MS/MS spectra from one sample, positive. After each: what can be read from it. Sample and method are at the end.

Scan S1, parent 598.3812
70.0647|0.107 C4H8N+; 169.1329|0.295 C9H17N2O+; 185.1642|0.099 C10H21N2O+; 190.1068|1.000 C8H16NO4+; 197.1279|0.284 C10H17N2O2+; 213.1592|0.176 C11H21N2O2+; 289.1744|0.057 C13H25N2O5+; 296.1961|0.076 C15H26N3O3+; 310.2115|0.243 C16H28N3O3+; 386.2276|0.052 C18H32N3O6+
Annotation: C29H52N5O8+; most likely C29H51N5O8 as [M+H]+. No structure assigned. Class: Polypeptides. Elutes at 243 s.

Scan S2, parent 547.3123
70.0647|0.144 C4H8N+; 183.1485|0.122 C10H19N2O+; 206.1380|0.104 C9H20NO4+; 211.1433|0.063 C11H19N2O2+; 217.1327|0.226 C13H17N2O+; 245.1279|0.145 C14H17N2O2+; 285.1801|0.101 C14H25N2O4+; 303.1904|1.000 C14H27N2O5+; 313.0809|0.049; 450.2584|0.037
Annotation: C28H43N4O7+; most likely C28H42N4O7 as [M+H]+. No structure assigned. Class: Polypeptides. Elutes at 255 s.

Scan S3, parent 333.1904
81.0695|0.072 C6H9+; 121.1008|0.313 C9H13+; 139.1113|0.773 C9H15O+; 149.0957|0.066 C10H13O+; 185.1168|0.237 C10H17O3+; 203.1273|1.000 C10H19O4+; 204.1306|0.095; 241.1429|0.203 C13H21O4+; 259.1534|0.211 C13H23O5+; 333.1909|0.192 precursor
Annotation: C16H29O7+; most likely C16H28O7 as [M+H]+. No structure assigned. Elutes at 283 s.

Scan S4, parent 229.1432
67.0538|0.153 C5H7+; 83.0851|0.029; 95.0850|0.038 C7H11+; 109.1007|0.895 C8H13+; 111.0799|0.034; 119.0850|0.079 C9H11+; 137.0956|0.069 C9H13O+; 155.1062|0.279 C9H15O2+; 173.1167|0.461 C9H17O3+; 229.1425|1.000 precursor
Annotation: C12H21O4+; most likely C12H20O4 as [M+H]+. No structure assigned. Elutes at 284 s.

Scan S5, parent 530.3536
89.0592|0.264 C4H9O2+; 97.1006|0.094 C7H13+; 125.0956|0.369 C8H13O+; 133.0854|0.273 C6H13O3+; 143.1063|0.103 C8H15O2+; 169.1217|1.000 C10H17O2+; 177.1117|0.076 C8H17O4+; 187.1321|0.121 C10H19O3+; 231.1582|0.173 C12H23O4+; 275.1840|0.081 C14H27O5+
Annotation: C24H52NO11+; most likely C24H48O11 as [M+NH4]+. No structure assigned. Elutes at 345 s.

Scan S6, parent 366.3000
69.0694|0.074 C5H9+; 138.1271|0.172 C9H16N+; 143.0697|0.136 C7H11O3+; 174.1117|0.122 C8H16NO3+; 228.1587|0.250 C12H22NO3+; 230.1743|0.224 C12H24NO3+; 242.1743|0.172 C13H24NO3+; 296.2210|0.746 C17H30NO3+; 298.2366|0.914 C17H32NO3+; 366.2996|1.000 precursor
Annotation: The ion is C22H40NO3+. Elutes at 361 s.

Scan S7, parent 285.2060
81.0694|0.320 C6H9+; 95.0850|0.874 C7H11+; 109.1007|0.883 C8H13+; 133.1007|1.000 C10H13+; 151.1113|0.911 C10H15O+; 175.1475|0.523 C13H19+; 179.1061|0.442; 211.1321|0.394 C12H19O3+; 239.1426|0.315; 285.2068|0.925 precursor
Annotation: The ion is C16H29O4+. Elutes at 391 s.

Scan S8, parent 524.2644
394.2368|0.045 C25H32NO3+; 395.2402|0.013; 420.2523|0.112 C27H34NO3+; 421.2559|0.033; 436.2471|0.136 C27H34NO4+; 437.2505|0.042; 464.2417|0.046 C28H34NO5+; 465.2457|0.015; 524.2628|1.000 precursor
Annotation: Best ion formula, uncertain: C30H38NO7+. Elutes at 405 s.

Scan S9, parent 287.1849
97.0643|0.106 C6H9O+; 135.1164|0.877 C10H15+; 153.1269|1.000 C10H17O+; 163.1113|0.202; 181.1218|0.123 C11H17O2+; 185.1531|0.079 C11H21O2+; 199.1323|0.150 C11H19O3+; 217.1428|0.521 C11H21O4+; 231.1585|0.533 C12H23O4+; 287.1847|0.482 precursor
Annotation: The ion is C15H27O5+. Elutes at 424 s.

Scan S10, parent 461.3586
70.0647|0.054 C4H8N+; 115.0861|1.000 C5H11N2O+; 141.0654|0.048 C6H9N2O2+; 261.1290|0.064; 333.1665|0.048; 333.2886|0.074 C21H37N2O+; 351.2998|0.211 C21H39N2O2+; 369.3108|0.143 C21H41N2O3+; 443.0982|0.064; 444.3301|0.037
Annotation: C24H49N2O6+; most likely C24H48N2O6 as [M+H]+. No structure assigned. Class: Carboxylic acids and derivatives. Elutes at 479 s.

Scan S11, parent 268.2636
81.0695|0.011 C6H9+; 83.0851|0.010 C6H11+; 95.0851|0.014 C7H11+; 97.1007|0.010 C7H13+; 121.1007|0.013 C9H13+; 238.2524|0.100 C16H32N+; 239.2556|0.010; 250.2524|0.082 C17H32N+; 251.2564|0.010; 268.2628|1.000 precursor
Annotation: The ion is C17H34NO+. Elutes at 495 s.

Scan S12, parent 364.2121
120.0803|0.763 C8H10N+; 121.0644|0.135 C8H9O+; 131.0484|0.114 C9H7O+; 137.0593|0.123 C8H9O2+; 163.0750|0.218 C10H11O2+; 180.1013|1.000 C10H14NO2+; 236.1273|0.145 C13H18NO3+; 272.1632|0.164 C17H22NO2+; 346.1642|0.172; 364.2140|0.161 precursor
Annotation: C20H30NO5+; most likely C20H29NO5 as [M+H]+. No structure assigned. Class: Carboxylic acids and derivatives. Elutes at 498 s.

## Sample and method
Source given for the study: environmental samples
Mass spectrometer: LTQ Orbitrap Elite
Study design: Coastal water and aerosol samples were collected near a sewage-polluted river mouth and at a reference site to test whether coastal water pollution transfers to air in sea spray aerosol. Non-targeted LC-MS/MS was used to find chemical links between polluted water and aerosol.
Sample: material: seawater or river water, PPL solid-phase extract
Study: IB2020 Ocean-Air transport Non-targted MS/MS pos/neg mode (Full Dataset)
